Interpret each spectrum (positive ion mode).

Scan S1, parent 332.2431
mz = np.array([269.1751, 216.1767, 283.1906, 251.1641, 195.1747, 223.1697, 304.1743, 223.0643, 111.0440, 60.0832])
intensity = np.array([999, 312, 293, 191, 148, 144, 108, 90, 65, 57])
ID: C17H34NO5+; most likely C17H30O5 as [M+NH4]+. No structure assigned. Elutes at 21.1 min.
Peaks:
  111.0440 C6H7O2+
  195.1747 C13H23O+
  223.1697 C14H23O2+
  251.1641 C15H23O3+ (loss of C2H11NO2)
  269.1751 C15H25O4+ (loss of C2H9NO)
  283.1906 C16H27O4+ (loss of CH7NO)

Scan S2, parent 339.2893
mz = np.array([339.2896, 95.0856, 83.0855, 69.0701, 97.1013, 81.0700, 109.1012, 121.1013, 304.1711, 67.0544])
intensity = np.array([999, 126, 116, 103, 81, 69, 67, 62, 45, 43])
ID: The ion is C21H39O3+. Elutes at 22.9 min.
Peaks:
  67.0544 C5H7+
  69.0701 C5H9+
  81.0700 C6H9+
  83.0855 C6H11+
  95.0856 C7H11+
  97.1013 C7H13+
  109.1012 C8H13+
  121.1013 C9H13+
  339.2896 C21H39O3+ precursor

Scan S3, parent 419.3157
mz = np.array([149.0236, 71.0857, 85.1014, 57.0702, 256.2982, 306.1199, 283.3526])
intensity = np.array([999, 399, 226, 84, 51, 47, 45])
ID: Formula only (level 4): ion C26H43O4+; adduct uncertain. Elutes at 25.1 min.
Peaks:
  57.0702 C4H9+
  71.0857 C5H11+
  85.1014 C6H13+
  149.0236 C8H5O3+

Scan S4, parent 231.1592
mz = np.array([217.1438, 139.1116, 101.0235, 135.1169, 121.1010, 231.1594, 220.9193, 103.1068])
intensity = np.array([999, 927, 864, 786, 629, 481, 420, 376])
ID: The ion is C12H23O4+. Elutes at 22.4 min.
Peaks:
  101.0235 C4H5O3+
  121.1010 C9H13+
  135.1169 C10H15+ (loss of C2H8O4)
  139.1116 C9H15O+ (loss of C3H8O3)
  217.1438 C11H21O4+ (loss of CH2)
  231.1594 C12H23O4+ precursor
Possible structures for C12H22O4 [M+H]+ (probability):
  12% methyl 9-acetyloxynonanoate, COC(=O)CCCCCCCCOC(C)=O
  4% methyl (E)-7,8-dihydroxy-4,8-dimethylnon-3-enoate, COC(=O)CC=C(C)CCC(O)C(C)(C)O
  84% other

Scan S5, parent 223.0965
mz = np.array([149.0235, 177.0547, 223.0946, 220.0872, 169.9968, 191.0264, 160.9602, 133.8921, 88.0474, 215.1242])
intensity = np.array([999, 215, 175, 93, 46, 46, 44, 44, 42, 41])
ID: C12H15O4+; most likely C12H14O4 as [M+H]+. No structure assigned. Elutes at 25.3 min.
Peaks:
  149.0235 C8H5O3+ (loss of C4H10O)
  177.0547 C10H9O3+ (loss of C2H6O)
  223.0946 C12H15O4+ precursor
Possible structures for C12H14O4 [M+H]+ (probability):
  39% Diethyl phthalate, CCOC(=O)c1ccccc1C(=O)OCC
  61% other

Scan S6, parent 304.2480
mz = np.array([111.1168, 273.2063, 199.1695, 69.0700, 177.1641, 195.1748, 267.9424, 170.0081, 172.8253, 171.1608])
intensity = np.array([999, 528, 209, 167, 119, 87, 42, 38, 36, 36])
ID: C16H34NO4+; most likely C16H30O4 as [M+NH4]+. No structure assigned. Likely class: Carboxylic acids and derivatives. Elutes at 23.5 min.
Peaks:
  69.0700 C5H9+
  111.1168 C8H15+
  177.1641 C13H21+
  195.1748 C13H23O+
  199.1695 C12H23O2+
  273.2063 C15H29O4+ (loss of CH5N)
Possible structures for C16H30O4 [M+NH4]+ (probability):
  48% 2,2,4-Trimethyl-1,3-pentadienol diisobutyrate, CC(C)C(=O)OCC(C)(C)C(OC(=O)C(C)C)C(C)C
  52% other

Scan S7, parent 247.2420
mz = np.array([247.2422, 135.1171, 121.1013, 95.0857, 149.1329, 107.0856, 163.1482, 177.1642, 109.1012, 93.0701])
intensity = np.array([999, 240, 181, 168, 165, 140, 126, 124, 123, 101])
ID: The ion is C18H31+. Elutes at 22.5 min.
Peaks:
  93.0701 C7H9+
  95.0857 C7H11+
  107.0856 C8H11+
  109.1012 C8H13+
  121.1013 C9H13+
  135.1171 C10H15+
  149.1329 C11H17+ (loss of C7H14)
  163.1482 C12H19+ (loss of C6H12)
  177.1642 C13H21+ (loss of C5H10)
  247.2422 C18H31+ precursor

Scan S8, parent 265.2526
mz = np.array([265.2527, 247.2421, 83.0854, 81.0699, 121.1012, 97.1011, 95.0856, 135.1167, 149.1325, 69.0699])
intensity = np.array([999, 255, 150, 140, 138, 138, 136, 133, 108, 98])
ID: The ion is C18H33O+. Elutes at 23.4 min.
Peaks:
  69.0699 C5H9+
  81.0699 C6H9+
  83.0854 C6H11+
  95.0856 C7H11+
  97.1011 C7H13+
  121.1012 C9H13+
  135.1167 C10H15+
  149.1325 C11H17+
  247.2421 C18H31+ (loss of H2O)
  265.2527 C18H33O+ precursor

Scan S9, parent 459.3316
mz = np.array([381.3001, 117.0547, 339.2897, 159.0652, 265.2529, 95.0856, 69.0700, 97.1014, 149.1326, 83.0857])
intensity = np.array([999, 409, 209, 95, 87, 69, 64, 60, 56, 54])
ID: C25H47O7+; most likely C25H46O7 as [M+H]+. No structure assigned. Elutes at 25.0 min.
Peaks:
  69.0700 C5H9+
  83.0857 C6H11+
  95.0856 C7H11+
  97.1014 C7H13+
  117.0547 C5H9O3+
  149.1326 C11H17+
  159.0652 C7H11O4+
  265.2529 C18H33O+
  339.2897 C21H39O3+
  381.3001 C23H41O4+ (loss of C2H6O3)
Possible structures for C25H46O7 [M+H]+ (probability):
  9% CCCCCCCCCCCCCCCC(CC(=O)OC(CO)COC(C)=O)OC(C)=O
  91% other

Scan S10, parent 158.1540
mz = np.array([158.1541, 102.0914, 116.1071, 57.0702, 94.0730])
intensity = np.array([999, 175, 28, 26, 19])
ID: C9H20NO+; most likely C9H19NO as [M+H]+. No structure assigned. Elutes at 23.5 min.
Peaks:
  57.0702 C4H9+
  102.0914 C5H12NO+ (loss of C4H8)
  116.1071 C6H14NO+ (loss of C3H6)
  158.1541 C9H20NO+ precursor
Possible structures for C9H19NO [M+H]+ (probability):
  30% N,N-dibutylformamide, CCCCN(C=O)CCCC
  70% other

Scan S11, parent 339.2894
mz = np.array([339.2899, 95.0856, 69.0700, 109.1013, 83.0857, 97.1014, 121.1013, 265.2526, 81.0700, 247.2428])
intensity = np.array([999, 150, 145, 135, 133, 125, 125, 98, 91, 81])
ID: The ion is C21H39O3+. Elutes at 23.8 min.
Peaks:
  69.0700 C5H9+
  81.0700 C6H9+
  83.0857 C6H11+
  95.0856 C7H11+
  97.1014 C7H13+
  109.1013 C8H13+
  121.1013 C9H13+
  247.2428 C18H31+ (loss of C3H8O3)
  265.2526 C18H33O+ (loss of C3H6O2)
  339.2899 C21H39O3+ precursor

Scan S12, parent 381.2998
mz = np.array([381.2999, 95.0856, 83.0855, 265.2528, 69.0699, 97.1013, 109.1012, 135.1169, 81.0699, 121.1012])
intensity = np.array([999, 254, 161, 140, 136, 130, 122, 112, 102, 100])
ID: The ion is C23H41O4+. Elutes at 22.9 min.
Peaks:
  69.0699 C5H9+
  81.0699 C6H9+
  83.0855 C6H11+
  95.0856 C7H11+
  97.1013 C7H13+
  109.1012 C8H13+
  121.1012 C9H13+
  135.1169 C10H15+
  265.2528 C18H33O+
  381.2999 C23H41O4+ precursor

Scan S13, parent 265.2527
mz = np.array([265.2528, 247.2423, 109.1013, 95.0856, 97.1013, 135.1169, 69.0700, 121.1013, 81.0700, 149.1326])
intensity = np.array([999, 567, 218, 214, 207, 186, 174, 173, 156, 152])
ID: The ion is C18H33O+. Elutes at 22.5 min.
Peaks:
  69.0700 C5H9+
  81.0700 C6H9+
  95.0856 C7H11+
  97.1013 C7H13+
  109.1013 C8H13+
  121.1013 C9H13+
  135.1169 C10H15+
  149.1326 C11H17+
  247.2423 C18H31+ (loss of H2O)
  265.2528 C18H33O+ precursor

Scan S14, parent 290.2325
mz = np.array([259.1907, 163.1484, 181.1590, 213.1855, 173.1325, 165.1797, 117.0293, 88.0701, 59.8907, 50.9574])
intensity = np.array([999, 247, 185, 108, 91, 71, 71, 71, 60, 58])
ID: C15H32NO4+; most likely C15H28O4 as [M+NH4]+. No structure assigned. Elutes at 22.6 min.
Peaks:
  163.1484 C12H19+
  173.1325 C13H17+
  181.1590 C12H21O+
  213.1855 C13H25O2+ (loss of C2H7NO2)
  259.1907 C14H27O4+ (loss of CH5N)

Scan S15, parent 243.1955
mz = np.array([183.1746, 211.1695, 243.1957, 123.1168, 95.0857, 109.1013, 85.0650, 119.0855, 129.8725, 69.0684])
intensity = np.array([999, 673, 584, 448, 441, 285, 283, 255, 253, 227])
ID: The ion is C14H27O3+. Elutes at 22.0 min.
Peaks:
  85.0650 C5H9O+
  95.0857 C7H11+
  109.1013 C8H13+
  119.0855 C9H11+
  123.1168 C9H15+
  183.1746 C12H23O+ (loss of C2H4O2)
  211.1695 C13H23O2+ (loss of CH4O)
  243.1957 C14H27O3+ precursor

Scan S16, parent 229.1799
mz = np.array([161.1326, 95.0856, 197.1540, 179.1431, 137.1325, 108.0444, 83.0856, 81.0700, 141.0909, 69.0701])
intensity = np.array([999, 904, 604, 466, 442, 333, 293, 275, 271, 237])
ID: C13H25O3+; most likely C13H24O3 as [M+H]+. No structure assigned. Elutes at 21.5 min.
Peaks:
  69.0701 C5H9+
  81.0700 C6H9+
  83.0856 C6H11+
  95.0856 C7H11+
  137.1325 C10H17+ (loss of C3H8O3)
  141.0909 C8H13O2+ (loss of C5H12O)
  161.1326 C12H17+ (loss of CH8O3)
  179.1431 C12H19O+ (loss of CH6O2)
  197.1540 C12H21O2+ (loss of CH4O)

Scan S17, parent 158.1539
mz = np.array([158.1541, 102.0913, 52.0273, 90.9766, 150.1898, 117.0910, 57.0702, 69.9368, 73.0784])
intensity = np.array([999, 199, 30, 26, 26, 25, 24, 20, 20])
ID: C9H20NO+; most likely C9H19NO as [M+H]+. No structure assigned. Elutes at 22.7 min.
Peaks:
  57.0702 C4H9+
  102.0913 C5H12NO+ (loss of C4H8)
  158.1541 C9H20NO+ precursor

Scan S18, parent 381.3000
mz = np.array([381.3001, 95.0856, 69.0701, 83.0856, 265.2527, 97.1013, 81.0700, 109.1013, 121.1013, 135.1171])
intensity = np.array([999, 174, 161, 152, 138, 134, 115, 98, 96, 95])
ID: The ion is C23H41O4+. Elutes at 24.4 min.
Peaks:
  69.0701 C5H9+
  81.0700 C6H9+
  83.0856 C6H11+
  95.0856 C7H11+
  97.1013 C7H13+
  109.1013 C8H13+
  121.1013 C9H13+
  135.1171 C10H15+
  265.2527 C18H33O+
  381.3001 C23H41O4+ precursor

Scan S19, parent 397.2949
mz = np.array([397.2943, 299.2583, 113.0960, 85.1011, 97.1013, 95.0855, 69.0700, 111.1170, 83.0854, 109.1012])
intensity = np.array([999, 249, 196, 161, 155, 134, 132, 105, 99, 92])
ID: The ion is C23H41O5+. Elutes at 24.7 min.
Peaks:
  69.0700 C5H9+
  83.0854 C6H11+
  85.1011 C6H13+
  95.0855 C7H11+
  97.1013 C7H13+
  109.1012 C8H13+
  111.1170 C8H15+
  113.0960 C7H13O+
  299.2583 C18H35O3+ (loss of C5H6O2)
  397.2943 C23H41O5+ precursor

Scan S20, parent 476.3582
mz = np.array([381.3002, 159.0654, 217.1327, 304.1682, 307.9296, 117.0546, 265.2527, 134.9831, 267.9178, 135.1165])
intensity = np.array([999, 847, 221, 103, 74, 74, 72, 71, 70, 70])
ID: The ion is C25H50NO7+. This ion alone may not settle the call. Elutes at 24.3 min.
Peaks:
  117.0546 C5H9O3+
  135.1165 C10H15+
  159.0654 C7H11O4+
  265.2527 C18H33O+
  381.3002 C23H41O4+ (loss of C2H9NO3)

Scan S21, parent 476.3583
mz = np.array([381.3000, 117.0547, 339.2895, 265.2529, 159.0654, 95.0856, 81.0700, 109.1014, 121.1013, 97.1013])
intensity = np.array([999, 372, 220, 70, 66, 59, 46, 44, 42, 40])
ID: C25H50NO7+; most likely C25H46O7 as [M+NH4]+. No structure assigned. Elutes at 25.0 min.
Peaks:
  81.0700 C6H9+
  95.0856 C7H11+
  97.1013 C7H13+
  109.1014 C8H13+
  117.0547 C5H9O3+
  121.1013 C9H13+
  159.0654 C7H11O4+
  265.2529 C18H33O+
  339.2895 C21H39O3+
  381.3000 C23H41O4+ (loss of C2H9NO3)
Possible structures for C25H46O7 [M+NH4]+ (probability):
  9% CCCCCCCCCCCCCCCC(CC(=O)OC(CO)COC(C)=O)OC(C)=O
  91% other

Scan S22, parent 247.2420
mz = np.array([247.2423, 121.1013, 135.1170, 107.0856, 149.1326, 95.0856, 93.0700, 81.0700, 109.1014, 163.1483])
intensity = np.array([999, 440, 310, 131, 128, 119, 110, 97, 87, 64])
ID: The ion is C18H31+. Elutes at 23.6 min.
Peaks:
  81.0700 C6H9+
  93.0700 C7H9+
  95.0856 C7H11+
  107.0856 C8H11+
  109.1014 C8H13+
  121.1013 C9H13+
  135.1170 C10H15+
  149.1326 C11H17+ (loss of C7H14)
  163.1483 C12H19+ (loss of C6H12)
  247.2423 C18H31+ precursor

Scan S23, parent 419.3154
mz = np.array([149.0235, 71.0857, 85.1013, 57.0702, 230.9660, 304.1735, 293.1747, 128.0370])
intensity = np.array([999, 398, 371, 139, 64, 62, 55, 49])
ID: The ion is best explained as C26H43O4+. Elutes at 25.5 min.
Peaks:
  57.0702 C4H9+
  71.0857 C5H11+
  85.1013 C6H13+
  149.0235 C8H5O3+
  293.1747 C17H25O4+

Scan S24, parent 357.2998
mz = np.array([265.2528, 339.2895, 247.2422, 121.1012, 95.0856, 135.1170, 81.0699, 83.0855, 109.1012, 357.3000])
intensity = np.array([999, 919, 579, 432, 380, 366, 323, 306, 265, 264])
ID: Lipid MG 18:1 (C21H40O4, [M+H]+), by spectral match. Elutes at 21.5 min.
Peaks:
  81.0699 C6H9+
  83.0855 C6H11+
  95.0856 C7H11+
  109.1012 C8H13+
  121.1012 C9H13+
  135.1170 C10H15+
  247.2422 C18H31+
  265.2528 C18H33O+ (loss of C3H8O3)
  339.2895 C21H39O3+ (loss of H2O)
  357.3000 C21H41O4+ precursor

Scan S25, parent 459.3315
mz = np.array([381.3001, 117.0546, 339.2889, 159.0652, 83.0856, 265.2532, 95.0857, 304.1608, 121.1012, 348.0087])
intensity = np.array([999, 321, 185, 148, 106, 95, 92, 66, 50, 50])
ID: C25H47O7+; most likely C25H46O7 as [M+H]+. No structure assigned. Elutes at 25.4 min.
Peaks:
  83.0856 C6H11+
  95.0857 C7H11+
  117.0546 C5H9O3+
  121.1012 C9H13+
  159.0652 C7H11O4+
  265.2532 C18H33O+
  339.2889 C21H39O3+
  381.3001 C23H41O4+ (loss of C2H6O3)
Possible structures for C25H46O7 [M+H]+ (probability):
  9% CCCCCCCCCCCCCCCC(CC(=O)OC(CO)COC(C)=O)OC(C)=O
  91% other

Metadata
Instrument: Q Exactive HF
Study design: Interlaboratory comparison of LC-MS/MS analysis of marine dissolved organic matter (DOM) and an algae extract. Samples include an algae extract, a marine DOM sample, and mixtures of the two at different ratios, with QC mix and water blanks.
Sample: method: positive mode LC-MS/MS, Q Exactive HF; run type: blank
Dataset: DOM Interlab-LCMS 2021 - Lab24
